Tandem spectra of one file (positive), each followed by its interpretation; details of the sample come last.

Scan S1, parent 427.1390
136.062; 100.0 <C5H6N5+> / 144.066; 46.8 <C6H10NO3+> / 98.062; 15.1 / 137.065; 12.4 / 97.029; 10.4 <C5H5O2+> / 425.244; 5.6 / 148.043; 5.3 <C5H10NO2S+> / 232.069; 4.2 / 120.081; 4.0 / 172.076; 3.7 / 152.071; 3.7 / 184.067; 3.6 / 200.084; 3.1 / 250.065; 3.1 / 156.075; 3.0 / 126.058; 2.8 / 204.066; 2.6 / 191.048; 2.5
Assignment: C16H23N6O6S+; most likely C16H22N6O6S as [M+H]+. No structure assigned. Likely class: 5'-deoxyribonucleosides. (p = 0.92). Eluted at 152 s.
Structure candidates for C16H22N6O6S [M+H]+, most likely first: CC(=O)NC(CCSCC1OC(n2cnc3c(N)ncnc32)C(O)C1O)C(=O)O (in silico), p=0.21; something else, p=0.79

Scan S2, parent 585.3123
309.182; 100.0 <C16H25N2O4+> / 230.138; 95.6 <C11H20NO4+> / 213.123; 91.0 <C10H17N2O3+> / 310.174; 86.5 <C15H24N3O4+> / 248.147; 39.3 / 549.293; 37.3 <C27H41N4O8+> / 212.128; 31.4 <C11H18NO3+> / 531.278; 29.5 / 311.183; 23.6 / 291.169; 23.2 <C16H23N2O3+> / 319.166; 22.6 / 337.176; 20.8 <C17H25N2O5+> / 261.156; 20.3 <C10H21N4O4+> / 98.061; 20.2 <C5H8NO+> / 501.272; 19.7 / 126.056; 18.7 <C6H8NO2+> / 194.120; 15.7 / 327.188; 15.6 <C11H27N4O7+>
Assignment: C27H45N4O10+; most likely C27H44N4O10 as [M+H]+. No structure assigned. (p = 0.93). Eluted at 170 s.
Structure candidates for C27H44N4O10 [M+H]+, most likely first: CC(C)CC(NCC(=O)C(O)C(O)C(O)CO)C(=O)N1CCCC1C(=O)N1CCCC1C(=O)N1CCCC1C(=O)O (in silico), p=0.15; CCC(C)C(NCC(=O)C(O)C(O)C(O)CO)C(=O)N1CCCC1C(=O)N1CCCC1C(=O)N1CCCC1C(=O)O (in silico), p=0.05; something else, p=0.80

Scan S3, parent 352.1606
136.061; 100.0 <C5H6N5+> / 146.060; 22.9 <C9H8NO+> / 202.109; 19.7 / 220.121; 15.5 <C12H16N2O2+•> / 137.062; 13.1 / 185.080; 9.9 / 132.080; 7.6 <C9H10N+> / 144.080; 5.8 <C10H10N+> / 159.114; 5.7 / 259.140; 5.6 <C10H19N4O4+> / 110.067; 5.3 / 112.025; 5.0 / 193.074; 4.7 <C13H9N2+> / 148.062; 4.7 <C6H6N5+> / 202.087; 4.7 <C12H12NO2+> / 276.165; 4.5 / 128.055; 4.4 / 173.062; 4.3
Assignment: C15H22N5O5+; most likely C15H21N5O5 as [M+H]+. No structure assigned. (p = 0.98). Eluted at 174 s.
Structure candidates for C15H21N5O5 [M+H]+, most likely first: N-2-Hydroxycyclopentyladenosine, OCC1OC(n2cnc3c(NC4CCCC4O)ncnc32)C(O)C1O, p=0.09; CC(=CCNc1ncnc2[nH]cnc12)COC1OC(CO)C(O)C1O, p=0.05; something else, p=0.86

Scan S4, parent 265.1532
145.028; 100.0 <C9H5O2+> / 117.034; 56.4 <C8H5O+> / 177.054; 51.8 <C10H9O3+> / 149.058; 36.4 / 89.038; 29.9 <C7H5+> / 134.036; 25.0 <C8H6O2+•> / 130.064; 16.6 / 146.030; 13.3 / 106.040; 12.2 <C7H6O+•> / 120.080; 12.0 / 118.037; 10.5 / 150.061; 9.1 / 103.054; 8.0 <C8H7+> / 146.058; 7.0 / 121.085; 5.3 / 136.062; 4.7 / 110.069; 4.2 / 143.083; 3.9
Assignment: [M+H]+ of C14H20N2O3. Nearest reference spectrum Feruloylputrescine, COc1cc(C=CC(=O)NCCCCN)ccc1O; the fit is partial, so an isomer is as likely. Eluted at 175 s.

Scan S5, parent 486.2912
215.139; 100.0 <C10H19N2O3+> / 157.096; 24.9 / 185.091; 17.8 <C8H13N2O3+> / 157.134; 15.9 <C8H17N2O+> / 185.127; 13.1 / 302.173; 7.6 / 86.096; 7.1 <C5H12N+> / 216.144; 6.1 / 120.078; 5.1 / 284.155; 5.1 <C8H22N5O6+> / 169.137; 4.9 / 139.086; 3.5 / 141.068; 3.0 / 167.083; 3.0 / 167.117; 2.9 / 197.124; 2.9 / 110.068; 2.8 / 311.142; 2.6
Assignment: C22H40N5O7+; most likely C22H39N5O7 as [M+H]+. No structure assigned. Likely class: Polypeptides. (p = 0.96). Eluted at 185 s.
Structure candidates for C22H39N5O7 [M+H]+, most likely first: CC(C)CC(N)C(=O)NC(C)C(=O)NC(CO)C(=O)N1CCCC1C(=O)NC(C(=O)O)C(C)C (in silico), p=0.09; CC(C)CC(NC(=O)C(C)N)C(=O)NC(CO)C(=O)N1CCCC1C(=O)NC(C(=O)O)C(C)C (in silico), p=0.03; something else, p=0.88

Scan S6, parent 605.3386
313.175; 100.0 <C15H25N2O5+> / 331.185; 81.6 <C15H27N2O6+> / 229.153; 73.6 <C11H21N2O3+> / 341.169; 67.9 <C16H25N2O6+> / 323.159; 65.7 <C16H23N2O5+> / 279.132; 63.6 <C14H19N2O4+> / 236.111; 51.5 / 295.162; 48.0 <C10H23N4O6+> / 359.180; 46.4 <C16H27N2O7+> / 265.151; 43.7 <C9H21N4O5+> / 349.196; 39.6 <C15H29N2O7+> / 293.146; 36.0 <C10H21N4O6+> / 436.237; 35.4 / 251.139; 31.2 <C13H19N2O3+> / 297.141; 28.3 <C9H21N4O7+> / 215.141; 28.0 / 454.251; 26.0 / 377.191; 24.8 <C16H29N2O8+>
Assignment: C27H49N4O11+; most likely C27H48N4O11 as [M+H]+. No structure assigned. (p = 0.90). Eluted at 204 s.

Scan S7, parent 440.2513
147.043; 100.0 <C9H7O2+> / 206.114; 66.5 <C7H16N3O4+> / 204.100; 32.2 <C12H14NO2+> / 277.193; 17.8 <C21H25+> / 197.126; 17.4 / 294.220; 13.4 <C21H28N+> / 116.068; 10.8 / 148.044; 10.3 / 207.117; 10.3 / 201.056; 10.1 / 146.060; 9.7 <C9H8NO+> / 265.094; 8.7 <C16H13N2O2+> / 119.050; 7.5 <C8H7O+> / 292.203; 7.0 / 205.131; 6.7 / 177.053; 6.1 / 324.088; 5.5 / 205.103; 5.4
Assignment: C25H34N3O4+; most likely C25H33N3O4 as [M+H]+. No structure assigned. (p = 0.93). Eluted at 216 s.
Structure candidates for C25H33N3O4 [M+H]+, most likely first: O=C(C=Cc1ccc(O)cc1)NCCCCNCCCNC(=O)CCc1ccc(O)cc1 (in silico), p=0.19; something else, p=0.81

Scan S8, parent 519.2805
211.143; 100.0 <C11H19N2O2+> / 116.071; 68.5 <C5H10NO2+> / 120.081; 59.5 <C8H10N+> / 229.153; 40.3 <C11H21N2O3+> / 263.138; 34.6 <C14H19N2O3+> / 239.139; 29.8 <C12H19N2O3+> / 212.147; 13.8 / 86.096; 12.8 <C5H12N+> / 264.141; 9.0 / 257.149; 8.3 <C12H21N2O4+> / 98.060; 8.1 <C5H8NO+> / 183.148; 7.8 <C10H19N2O+> / 145.028; 7.0 <C9H5O2+> / 121.082; 6.2 / 177.052; 5.6 / 167.117; 5.1 <C9H15N2O+> / 162.056; 4.8 / 240.144; 3.9
Assignment: The ion is C26H39N4O7+. (p = 0.91). Eluted at 219 s.

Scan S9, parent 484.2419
177.054; 100.0 <C10H9O3+> / 234.113; 45.7 <C13H16NO3+> / 163.040; 25.0 / 145.026; 18.2 / 322.216; 17.7 <C22H28NO+> / 147.046; 14.1 / 207.064; 12.1 <C11H11O4+> / 308.190; 12.1 / 178.059; 11.5 / 305.187; 11.5 <C17H25N2O3+> / 184.072; 10.4 / 175.039; 9.1 <C10H7O3+> / 237.124; 8.5 <C12H17N2O3+> / 266.147; 8.4 / 130.049; 8.2 <C5H8NO3+> / 306.178; 8.2 / 323.221; 8.0 / 248.126; 7.9
Assignment: C26H34N3O6+; most likely C26H33N3O6 as [M+H]+. No structure assigned. (p = 0.96). Eluted at 219 s.
Structure candidates for C26H33N3O6 [M+H]+, most likely first: Caffeoyl,feruloyl-spermidine, COc1cc(C=CC(=O)NCCCCNCCCNC(=O)C=Cc2ccc(O)c(O)c2)ccc1O, p=0.30; COc1cc(C=CC(=O)NCCCNCCCCNC(=O)C=Cc2ccc(O)c(O)c2)ccc1O (in silico), p=0.07; something else, p=0.63

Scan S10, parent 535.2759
245.148; 100.0 <C11H21N2O4+> / 132.065; 57.7 <C5H10NO3+> / 116.070; 49.4 <C5H10NO2+> / 263.138; 48.2 <C14H19N2O3+> / 225.159; 47.9 <C12H21N2O2+> / 120.081; 39.1 <C8H10N+> / 273.145; 22.1 <C12H21N2O5+> / 253.156; 15.0 / 130.086; 15.0 <C6H12NO2+> / 112.076; 14.2 <C6H10NO+> / 243.168; 11.6 <C12H23N2O3+> / 246.153; 11.4 / 162.054; 8.6 / 121.085; 7.7 / 226.160; 6.7 / 254.159; 6.2 / 159.073; 5.8 / 117.072; 5.5
Assignment: The ion is C26H39N4O8+. (p = 0.94). Eluted at 220 s.

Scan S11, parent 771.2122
207.064; 100.0 <C11H11O4+> / 208.070; 11.3 / 369.117; 10.9 <C17H21O9+> / 175.038; 8.6 <C10H7O3+> / 651.163; 6.8 / 283.060; 6.8 <C16H11O5+> / 313.071; 6.6 <C17H13O6+> / 249.074; 6.3 <C13H13O5+> / 337.068; 5.5 <C19H13O6+> / 735.191; 5.0 <C37H35O16+> / 681.186; 4.8 / 705.190; 4.7 / 162.056; 4.6 / 379.087; 4.5 <C14H19O12+> / 615.152; 4.4 <C26H31O17+> / 147.047; 4.1 / 367.084; 3.6 / 481.104; 3.5
Assignment: The ion is C37H39O18+. (p = 1.00). Eluted at 222 s.

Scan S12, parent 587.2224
177.053; 100.0 <C10H9O3+> / 178.056; 18.0 / 147.044; 14.1 <C9H7O2+> / 145.029; 12.6 <C9H5O2+> / 235.145; 4.7 <C13H19N2O2+> / 207.064; 3.8 / 441.183; 3.3 / 265.156; 3.2 / 149.062; 3.1 / 104.106; 2.5 / 105.070; 2.3 / 148.050; 2.3 / 266.153; 2.2 / 411.171; 2.1 / 213.121; 2.0
Assignment: C29H35N2O11+; most likely C29H34N2O11 as [M+H]+. No structure assigned. (p = 0.91). Eluted at 227 s.

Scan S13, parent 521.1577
177.054; 100.0 <C10H9O3+> / 145.028; 35.4 <C9H5O2+> / 178.057; 11.7 / 117.034; 6.3 <C8H5O+> / 149.058; 4.1 <C9H9O2+> / 265.156; 3.1 / 146.032; 2.5 / 211.142; 2.5 / 248.127; 2.2
Assignment: The ion is C24H29N2O9S+. (p = 0.99). Eluted at 237 s.

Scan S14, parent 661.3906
215.139; 100.0 <C10H19N2O3+> / 261.159; 62.1 <C15H21N2O2+> / 302.169; 42.1 <C13H24N3O5+> / 233.163; 32.5 <C14H21N2O+> / 177.052; 19.2 <C6H5N6O+> / 185.096; 19.0 <C13H13O+> / 216.146; 13.6 <C8H18N5O2+> / 447.255; 13.4 <C18H35N6O7+> / 242.155; 12.1 <C16H20NO+> / 207.062; 11.3 / 263.135; 10.3 <C9H19N4O5+> / 175.041; 8.5 / 360.224; 8.3 <C15H30N5O5+> / 162.049; 8.2 / 303.177; 7.4 / 262.160; 7.3 / 661.391; 7.2 <precursor> / 167.078; 7.0
Assignment: C33H53N6O8+; most likely C33H52N6O8 as [M+H]+. No structure assigned. (p = 0.92). Eluted at 238 s.
Structure candidates for C33H52N6O8 [M+H]+, most likely first: CC(C)CC(NC(=O)C(N)Cc1ccccc1)C(=O)NC(C(=O)NC(CO)C(=O)N1CCCC1C(=O)NC(C(=O)O)C(C)C)C(C)C (in silico), p=0.09; CCC(C)C(NC(=O)C(N)Cc1ccccc1)C(=O)NC(C(=O)NC(CO)C(=O)N1CCCC1C(=O)NC(C(=O)O)C(C)C)C(C)C (in silico), p=0.05; something else, p=0.86

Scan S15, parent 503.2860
213.158; 100.0 <C11H21N2O2+> / 241.151; 30.4 <C7H21N4O5+> / 169.133; 23.9 <C9H17N2O+> / 116.071; 19.4 <C5H10NO2+> / 120.080; 18.7 <C8H10N+> / 214.162; 14.3 / 263.139; 13.1 <C14H19N2O3+> / 112.110; 10.0 / 197.128; 8.9 <C10H17N2O2+> / 231.114; 6.4 <C13H15N2O2+> / 126.130; 5.1 / 247.178; 4.8 <C15H23N2O+> / 248.136; 4.7 / 134.095; 4.5 <C9H12N+> / 230.130; 3.9 / 100.075; 3.6 / 203.117; 3.5 / 186.089; 3.5
Assignment: The ion is C26H39N4O6+. (p = 0.96). Eluted at 252 s.

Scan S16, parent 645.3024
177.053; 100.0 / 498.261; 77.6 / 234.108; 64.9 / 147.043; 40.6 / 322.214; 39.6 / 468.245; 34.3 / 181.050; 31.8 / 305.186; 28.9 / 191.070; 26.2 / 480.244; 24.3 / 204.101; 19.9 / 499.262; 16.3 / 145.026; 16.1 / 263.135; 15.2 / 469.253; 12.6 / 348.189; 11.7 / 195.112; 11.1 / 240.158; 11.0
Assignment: No annotation. Eluted at 286 s.

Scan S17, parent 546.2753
466.316; 100.0 <C26H44NO6+> / 305.209; 83.5 <C19H29O3+> / 123.044; 60.1 <C7H7O2+> / 467.320; 24.0 / 306.213; 17.9 / 85.030; 17.6 / 407.241; 13.5 <C23H35O6+> / 144.100; 11.0 / 124.047; 8.1 / 147.043; 7.3 <C9H7O2+> / 163.079; 6.9 <C7H15O2S+> / 277.214; 6.8 <C18H29O2+> / 177.052; 5.8 / 278.215; 5.5 <C14H32NO2S+> / 468.319; 4.8 / 408.237; 4.4 <C22H34NO6+> / 177.090; 4.3 <C11H13O2+> / 149.056; 4.1
Assignment: C26H44NO9S+; most likely C26H43NO9S as [M+H]+. No structure assigned. (p = 0.93). Eluted at 313 s.
Structure candidates for C26H43NO9S [M+H]+, most likely first: C[N+](C)(C)CC(CC(=O)[O-])OC(=O)CCCCCCCCCCCCc1cc(O)cc(OS(=O)(=O)O)c1 (in silico), p=0.22; something else, p=0.78

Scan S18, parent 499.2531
123.044; 100.0 <C7H7O2+> / 305.212; 58.5 <C19H29O3+> / 147.046; 32.9 / 306.211; 17.5 / 149.060; 15.3 <C9H9O2+> / 277.214; 13.8 <C18H29O2+> / 381.195; 13.4 / 124.048; 13.0 / 329.209; 13.0 <C21H29O3+> / 323.221; 12.9 <C19H31O4+> / 144.103; 12.7 / 189.053; 12.0 <C11H9O3+> / 163.074; 11.9 <C10H11O2+> / 137.057; 9.7 / 353.210; 9.4 <C23H29O3+> / 231.212; 9.2 <C17H27+> / 245.043; 8.6 <C13H9O5+> / 370.211; 8.4
Assignment: C25H39O10+; most likely C25H38O10 as [M+H]+. No structure assigned. (p = 0.90). Eluted at 323 s.

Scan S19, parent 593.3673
417.334; 100.0 <C27H45O3+> / 399.328; 81.7 <C27H43O2+> / 141.018; 57.1 <C6H5O4+> / 177.128; 53.5 <C12H17O+> / 381.312; 48.6 <C27H41O+> / 400.333; 33.0 / 382.322; 27.0 <C27H42O+•> / 418.330; 25.7 / 177.052; 22.5 / 97.066; 20.4 / 159.111; 18.2 / 113.024; 15.6 <C5H5O3+> / 131.090; 14.8 / 149.094; 14.8 / 223.207; 13.6 <C15H27O+> / 95.084; 13.3 <C7H11+> / 217.154; 12.5 / 263.235; 12.3 <C18H31O+>
Assignment: C33H53O9+; most likely C33H52O9 as [M+H]+. No structure assigned. Likely class: Steroids and steroid derivatives. (p = 0.92). Eluted at 349 s.

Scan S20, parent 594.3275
151.075; 100.0 <C9H11O2+> / 191.104; 49.4 / 205.123; 18.9 <C13H17O2+> / 337.271; 17.6 <C21H37O3+> / 175.073; 16.8 / 177.092; 16.1 <C11H13O2+> / 247.096; 14.4 <C14H15O4+> / 141.017; 13.3 <C6H5O4+> / 192.114; 11.9 <C12H16O2+•> / 121.105; 10.6 / 291.082; 10.5 / 189.162; 9.1 / 155.005; 8.0 / 310.269; 8.0 / 237.181; 7.7 / 152.078; 7.7 / 109.101; 7.6 <C8H13+> / 217.089; 7.2
Assignment: C31H48NO10+; most likely C31H44O10 as [M+NH4]+. No structure assigned. (p = 0.93). Eluted at 362 s.

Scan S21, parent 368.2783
85.028; 100.0 <C4H5O2+> / 144.102; 27.4 <C7H14NO2+> / 107.086; 10.3 <C8H11+> / 109.102; 9.5 <C8H13+> / 93.071; 8.4 <C7H9+> / 105.071; 7.6 <C8H9+> / 119.086; 7.0 <C9H11+> / 251.082; 6.3 / 91.056; 5.8 / 123.080; 5.8 <C8H11O+> / 95.086; 5.2 <C7H11+> / 95.050; 4.8 <C6H7O+> / 130.076; 4.8 / 123.113; 4.5 / 83.087; 4.2 / 79.053; 4.0 / 84.082; 3.7 / 163.990; 3.6
Assignment: The ion is C21H38NO4+. (p = 1.00). Eluted at 371 s.

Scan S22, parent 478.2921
337.273; 100.0 <C21H37O3+> / 308.294; 69.9 <C20H38NO+> / 306.280; 29.5 <C20H36NO+> / 95.085; 23.8 <C7H11+> / 309.296; 21.0 / 184.071; 12.4 / 109.101; 9.1 <C8H13+> / 149.136; 8.8 / 338.276; 8.3 / 104.107; 8.2 <C5H14NO+> / 263.234; 7.7 <C18H31O+> / 121.104; 6.9 / 135.116; 6.0 <C10H15+> / 307.276; 6.0 / 91.056; 5.7 / 98.987; 5.3 / 123.118; 5.2 / 97.101; 5.0 <C7H13+>
Assignment: The ion is C23H45NO7P+. (p = 1.00). Eluted at 382 s.

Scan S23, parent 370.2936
85.028; 100.0 <C4H5O2+> / 144.098; 22.5 / 121.099; 18.8 / 107.086; 13.3 <C8H11+> / 147.114; 11.3 / 109.098; 7.9 / 191.186; 7.5 / 149.131; 7.4 / 81.072; 6.9 / 136.116; 6.4 / 93.069; 6.3 <C7H9+> / 209.192; 6.3 / 305.298; 6.2 / 86.035; 5.9 / 103.039; 5.9 <C4H7O3+> / 83.088; 5.5 / 122.108; 5.4 / 186.229; 5.4
Assignment: The ion is C21H40NO4+. (p = 0.99). Eluted at 400 s.

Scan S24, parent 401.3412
137.059; 100.0 <C8H9O2+> / 177.090; 30.5 <C11H13O2+> / 109.065; 14.9 <C7H9O+> / 191.100; 14.0 / 138.059; 12.5 / 105.070; 10.3 <C8H9+> / 151.076; 10.3 <C9H11O2+> / 163.076; 10.2 <C10H11O2+> / 149.094; 9.5 / 135.080; 9.2 <C9H11O+> / 161.137; 6.2 / 96.089; 5.1 / 178.094; 5.0 / 175.073; 4.9 / 188.120; 4.8 / 121.067; 4.7 / 201.164; 4.7 <C15H21+> / 137.020; 4.5
Assignment: The ion is C27H45O2+. Likely class: Prenol lipids. (p = 0.99). Eluted at 427 s.
Structure candidates for C27H44O2 [M+H]+, most likely first: CC(=CCCC1(C)CCc2cc(O)cc(C)c2O1)CCCC(C)CCCC(C)C, p=0.30; something else, p=0.70

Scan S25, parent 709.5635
263.236; 100.0 <C18H31O+> / 245.225; 78.1 <C18H29+> / 337.272; 58.3 <C21H37O3+> / 123.116; 37.2 <C9H15+> / 264.237; 35.6 / 109.101; 21.2 <C8H13+> / 246.227; 18.3 / 149.132; 16.9 <C11H17+> / 163.149; 16.5 <C12H19+> / 175.150; 16.2 / 147.114; 15.7 / 338.272; 13.7 / 161.132; 13.2 <C12H17+> / 151.148; 12.8 <C11H19+> / 179.180; 12.6 <C13H23+> / 135.116; 11.5 <C10H15+> / 81.070; 11.3 <C6H9+> / 95.087; 10.2
Assignment: The ion is C42H77O8+. (p = 1.00). Eluted at 469 s.

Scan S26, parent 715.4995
263.139; 100.0 <C14H19N2O3+> / 435.357; 88.6 / 86.096; 35.8 <C5H12N+> / 116.073; 32.4 / 233.163; 28.8 <C14H21N2O+> / 436.357; 28.3 / 120.079; 28.1 <C8H10N+> / 261.158; 13.3 <C15H21N2O2+> / 376.225; 12.9 / 322.268; 11.0 <C15H36N3O4+> / 87.100; 9.6 / 262.158; 8.8 <C19H20N+> / 121.084; 8.2 / 323.278; 7.8 <C18H35N4O+> / 340.295; 7.8 <C19H38N3O2+> / 600.441; 7.7 / 453.370; 7.2 / 308.293; 6.7 <C20H38NO+>
Assignment: C40H67N4O7+; most likely C40H66N4O7 as [M+H]+. No structure assigned. Likely class: Polypeptides. (p = 0.94). Eluted at 494 s.

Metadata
Sample origin: Mus musculus
Mass spectrometer: maXis
Preparation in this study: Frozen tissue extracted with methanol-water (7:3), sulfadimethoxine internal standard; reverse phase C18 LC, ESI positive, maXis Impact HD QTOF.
Sample metadata: material: feces; treatment: gavage of phenylalanocholic, leucocholic and tyrosocholic acid mix; background: antibiotic treated (ampicillin, vancomycin, neomycin, metronidazole); health: healthy; extract: methanol-water (7:3); method: C18 reverse phase, ESI positive, maXis Impact HD
Data set: Antibiotic Mice All Tissue
